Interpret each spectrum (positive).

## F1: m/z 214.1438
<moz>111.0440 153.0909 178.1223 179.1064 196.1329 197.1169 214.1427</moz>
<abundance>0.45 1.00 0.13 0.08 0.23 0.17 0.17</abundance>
<assignment>"C6H7O2+" "C9H13O2+ (loss of C2H7NO)" "C11H16NO+ (loss of 2 H2O)" "C11H15O2+ (loss of H2O + NH3)" "C11H18NO2+ (loss of H2O)" "C11H17O3+ (loss of NH3)" "C11H20NO3+ (precursor)"</assignment>
ID: Ion formula C11H20NO3+; adduct and structure open. Elutes at 4.6 min.

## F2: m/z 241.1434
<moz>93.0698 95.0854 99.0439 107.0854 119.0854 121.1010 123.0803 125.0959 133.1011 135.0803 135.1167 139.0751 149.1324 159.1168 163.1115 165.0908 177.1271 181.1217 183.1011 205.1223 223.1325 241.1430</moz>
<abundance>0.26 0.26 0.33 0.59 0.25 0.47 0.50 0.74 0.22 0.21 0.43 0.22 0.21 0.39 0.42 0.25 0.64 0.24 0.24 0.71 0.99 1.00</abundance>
<assignment>"C7H9+" "C7H11+" "C5H7O2+" "C8H11+" "C9H11+" "C9H13+" "C8H11O+" "C8H13O+" "C10H13+" "C9H11O+" "C10H15+" "C8H11O2+" "C11H17+ (loss of C2H4O4)" "C12H15+ (loss of CH6O4)" "C11H15O+ (loss of C2H6O3)" "C10H13O2+ (loss of C3H8O2)" "C12H17O+ (loss of CH2O2 + H2O)" "C11H17O2+ (loss of C2H4O2)" "C10H15O3+ (loss of C3H6O)" "C13H17O2+ (loss of 2 H2O)" "C13H19O3+ (loss of H2O)" "C13H21O4+ (precursor)"</assignment>
ID: Ion formula C13H21O4+; adduct and structure open. Elutes at 4.6 min.

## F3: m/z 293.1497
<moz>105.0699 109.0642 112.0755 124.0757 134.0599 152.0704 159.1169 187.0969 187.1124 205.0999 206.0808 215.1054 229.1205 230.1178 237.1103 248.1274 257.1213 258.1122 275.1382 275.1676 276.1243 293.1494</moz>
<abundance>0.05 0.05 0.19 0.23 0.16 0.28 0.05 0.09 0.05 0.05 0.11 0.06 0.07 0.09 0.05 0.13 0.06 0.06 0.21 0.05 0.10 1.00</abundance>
<assignment>"C8H9+" "C7H9O+" "C6H10NO+" "C7H10NO+" "C8H8NO+" "C8H10NO2+" "C12H15+" "C9H15O4+" "C13H15O+" "" "C11H12NO3+ (loss of C4H9NO)" "" "" "C14H16NO2+ (loss of CH5NO2)" "" "C14H18NO3+ (loss of CH3NO)" "" "C15H16NO3+ (loss of H2O + NH3)" "C15H19N2O3+ (loss of H2O)" "" "" "C15H21N2O4+ (precursor)"</assignment>
ID: Likely formula C15H20N2O4 ([M+H]+, ion C15H21N2O4+). Elutes at 4.6 min.
Possible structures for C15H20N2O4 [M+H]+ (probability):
  Epiderstatin, CC1CC(C)C(O)=NC1=CC(=O)CC1CC(=O)N=C(O)C1 0.42
  Bripiodionen, CC(C)C1OC(=C2C(=O)C(CC(N)=O)N=C2O)C=CC1C 0.17
  not listed 0.41

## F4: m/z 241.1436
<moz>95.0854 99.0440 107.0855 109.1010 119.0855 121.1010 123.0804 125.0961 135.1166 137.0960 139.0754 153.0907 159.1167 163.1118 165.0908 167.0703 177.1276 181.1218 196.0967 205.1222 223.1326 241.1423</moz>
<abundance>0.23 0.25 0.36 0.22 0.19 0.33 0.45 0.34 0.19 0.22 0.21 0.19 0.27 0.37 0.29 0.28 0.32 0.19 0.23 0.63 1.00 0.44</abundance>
<assignment>"C7H11+" "C5H7O2+" "C8H11+" "C8H13+" "C9H11+" "C9H13+" "C8H11O+" "C8H13O+" "C10H15+" "C9H13O+" "C8H11O2+" "C9H13O2+ (loss of C4H8O2)" "C12H15+ (loss of CH6O4)" "C11H15O+ (loss of C2H6O3)" "C10H13O2+ (loss of C3H8O2)" "C9H11O3+ (loss of C4H10O)" "C12H17O+ (loss of CH2O2 + H2O)" "C11H17O2+ (loss of C2H4O2)" "" "C13H17O2+ (loss of 2 H2O)" "C13H19O3+ (loss of H2O)" "C13H21O4+ (precursor)"</assignment>
ID: Likely formula C13H20O4 ([M+H]+, ion C13H21O4+). Elutes at 4.7 min.

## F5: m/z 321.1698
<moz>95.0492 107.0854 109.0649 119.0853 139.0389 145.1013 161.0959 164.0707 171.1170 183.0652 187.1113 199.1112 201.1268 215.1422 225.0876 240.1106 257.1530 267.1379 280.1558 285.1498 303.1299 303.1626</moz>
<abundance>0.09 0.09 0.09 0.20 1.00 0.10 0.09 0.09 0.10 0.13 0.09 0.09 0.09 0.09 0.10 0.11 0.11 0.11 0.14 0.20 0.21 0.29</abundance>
<assignment>"C6H7O+" "C8H11+" "C7H9O+" "C9H11+" "C7H7O3+" "C11H13+" "C11H13O+" "" "C13H15+" "C9H11O4+" "C13H15O+" "C14H15O+" "C14H17O+" "C15H19O+" "" "" "C17H21O2+ (loss of CH2O2 + H2O)" "C18H19O2+ (loss of 3 H2O)" "" "" "" ""</assignment>
ID: Ion formula C18H25O5+; adduct and structure open. Elutes at 4.7 min.

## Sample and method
Source given for the study: environmental samples
MS platform: Q Exactive
Preparation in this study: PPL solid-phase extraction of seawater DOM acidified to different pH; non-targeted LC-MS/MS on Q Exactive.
Setting: coastal pier, seawater
Material: seawater dissolved organic matter
Extract: PPL solid-phase extraction at pH 4
Treatment: sample pH 4 before extraction
Study: Non-targted LC-MS/MS of SIO Pier DOM samples pH-opti
